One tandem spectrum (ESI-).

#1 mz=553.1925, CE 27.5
strong (>30%): 193.0505 [C10H9O4-] 134.0374 [C8H6O2-•] 178.0271 [C9H6O4-•]
medium (5-30%): 553.1929 [C26H33O13- (precursor)] 149.0606 [C9H9O2-] 73.0295 [C3H5O2-] 141.0557 [C7H9O3-] 97.0659 [C6H9O-] 359.1348 [C16H23O9-] 123.0452 [C7H7O2-] 137.0244 [C7H5O3-] 229.0866 [C14H13O3-] 393.1340 [C23H21O6-] 59.0138 [C2H3O2-] 96.9600 71.0138 [C3H3O2-] 215.0925 [C10H15O5-] 61.9883
Assignment: Likely formula C26H34O13 ([M-H]-, ion C26H33O13-).

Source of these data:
Study organism: Ficus carica
Acquired on: Q Exactive
Study: Reference metabolome of Ficus carica, several tissues, redundant spectra removed
